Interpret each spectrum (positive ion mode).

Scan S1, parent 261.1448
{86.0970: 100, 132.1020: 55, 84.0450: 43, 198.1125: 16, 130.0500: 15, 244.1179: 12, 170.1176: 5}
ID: C11H20N2O5, seen as [M+H]+. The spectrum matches gamma-Glutamylleucine, CC(C)CC(NC(=O)CCC(N)C(=O)O)C(=O)O (MSI level 2). No standard was run, so an isomer is possible. Elutes at 7.7 min.
Fragment ions: 84.0450 C4H6NO+; 86.0970 C5H12N+; 130.0500 C5H8NO3+; 132.1020 C6H14NO2+; 170.1176 C9H16NO2+; 198.1125 C10H16NO3+; 244.1179 C11H18NO5+

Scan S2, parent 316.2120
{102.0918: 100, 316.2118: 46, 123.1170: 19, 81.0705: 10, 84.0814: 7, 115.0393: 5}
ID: C16H30NO5+; most likely C16H29NO5 as [M+H]+. No structure assigned. Elutes at 7.7 min.
Ranked candidates for C16H29NO5 [M+H]+: COC(=O)CCC(=O)OCCN1C(C)(C)CC(O)CC1(C)C, p=0.11; CC1(C)CC(OC(=O)CCCC(=O)O)CC(C)(C)N1CCO (in silico), p=0.03; COC(=O)CCC(=O)OC1CC(C)(C)N(CCO)C(C)(C)C1 (in silico), p=0.03; other, p=0.83
Fragment ions: 81.0705 C6H9+; 84.0814 C5H10N+; 102.0918 C5H12NO+; 115.0393 C5H7O3+; 123.1170 C9H15+; 316.2118 precursor

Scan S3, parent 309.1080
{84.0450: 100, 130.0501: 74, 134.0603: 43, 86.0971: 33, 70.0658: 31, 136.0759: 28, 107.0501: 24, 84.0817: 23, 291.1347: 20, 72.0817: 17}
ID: C14H17N2O6+; most likely C14H16N2O6 as [M+H]+. No structure assigned. Elutes at 7.5 min.
Ranked candidates for C14H16N2O6 [M+H]+: NC(=O)CCC(NC(=O)C(=O)Cc1ccc(O)cc1)C(=O)O (in silico), p=0.06; N=C(Cc1ccc(O)cc1)C(=O)NC(CCC(=O)O)C(=O)O (in silico), p=0.04; NC(CCC(=O)NC(=Cc1ccc(O)cc1)C(=O)O)C(=O)O (in silico), p=0.03; other, p=0.87
Fragment ions: 70.0658 C4H8N+; 72.0817 C4H10N+; 84.0450 C4H6NO+; 84.0817 C5H10N+; 86.0971 C5H12N+; 107.0501 C7H7O+; 130.0501 C5H8NO3+; 134.0603 C8H8NO+; 136.0759 C8H10NO+

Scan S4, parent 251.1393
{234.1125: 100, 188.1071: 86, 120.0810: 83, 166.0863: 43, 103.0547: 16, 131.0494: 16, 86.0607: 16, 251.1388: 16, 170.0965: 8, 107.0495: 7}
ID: C13H19N2O3+; most likely C13H18N2O3 as [M+H]+. No structure assigned. Class: Carboxylic acids and derivatives. Elutes at 7.6 min.
Ranked candidates for C13H18N2O3 [M+H]+: 2-(4-aminobutanoylamino)-3-phenylpropanoic acid, NCCCC(=O)NC(Cc1ccccc1)C(=O)O (in silico), p=0.21; other, p=0.79
Fragment ions: 86.0607 C4H8NO+; 103.0547 C8H7+; 107.0495 C7H7O+; 120.0810 C8H10N+; 131.0494 C9H7O+; 166.0863 C9H12NO2+; 170.0965 C12H12N+; 188.1071 C12H14NO+; 234.1125 C13H16NO3+; 251.1388 precursor

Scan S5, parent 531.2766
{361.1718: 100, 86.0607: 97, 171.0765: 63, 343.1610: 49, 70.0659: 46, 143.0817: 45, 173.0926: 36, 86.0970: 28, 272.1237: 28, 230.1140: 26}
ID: C22H39N6O9+; most likely C22H38N6O9 as [M+H]+. No structure assigned. Class: Carboxylic acids and derivatives. Elutes at 7.5 min.
Fragment ions: 70.0659 C4H8N+; 86.0607 C4H8NO+; 86.0970 C5H12N+; 143.0817 C6H11N2O2+; 171.0765 C7H11N2O3+; 173.0926 C7H13N2O3+; 230.1140 C9H16N3O4+; 272.1237 C9H16N6O4+•; 361.1718 C14H25N4O7+

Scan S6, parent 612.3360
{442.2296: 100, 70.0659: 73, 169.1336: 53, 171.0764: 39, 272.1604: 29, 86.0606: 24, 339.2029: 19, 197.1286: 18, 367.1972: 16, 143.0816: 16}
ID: C27H46N7O9+; most likely C27H45N7O9 as [M+H]+. No structure assigned. Elutes at 7.7 min.
Fragment ions: 70.0659 C4H8N+; 86.0606 C4H8NO+; 143.0816 C6H11N2O2+; 169.1336 C9H17N2O+; 171.0764 C7H11N2O3+; 197.1286 C10H17N2O2+; 272.1604 C12H22N3O4+; 367.1972 C16H31O9+; 442.2296 C19H32N5O7+

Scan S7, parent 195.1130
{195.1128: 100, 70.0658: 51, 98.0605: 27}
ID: Ion formula C10H15N2O2+; adduct and structure open. Elutes at 7.7 min.
Fragment ions: 70.0658 C4H8N+; 98.0605 C5H8NO+; 195.1128 precursor

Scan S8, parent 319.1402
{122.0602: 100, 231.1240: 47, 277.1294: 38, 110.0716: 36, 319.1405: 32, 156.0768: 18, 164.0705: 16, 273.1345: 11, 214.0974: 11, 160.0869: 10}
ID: C15H19N4O4+; most likely C15H18N4O4 as [M+H]+. No structure assigned. Elutes at 7.7 min.
Ranked candidates for C15H18N4O4 [M+H]+: CC(=O)c1cccn1CCC(=O)NC(Cc1cnc[nH]1)C(=O)O (in silico), p=0.17; other, p=0.83
Fragment ions: 110.0716 C5H8N3+; 122.0602 C7H8NO+; 156.0768 C6H10N3O2+; 160.0869 C9H10N3+; 164.0705 C9H10NO2+; 214.0974 C12H12N3O+; 231.1240 C12H15N4O+; 273.1345 C14H17N4O2+; 277.1294 C13H17N4O3+; 319.1405 precursor

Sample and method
Organism listed for the study: Streptomyces
Instrument: Q Exactive
Project: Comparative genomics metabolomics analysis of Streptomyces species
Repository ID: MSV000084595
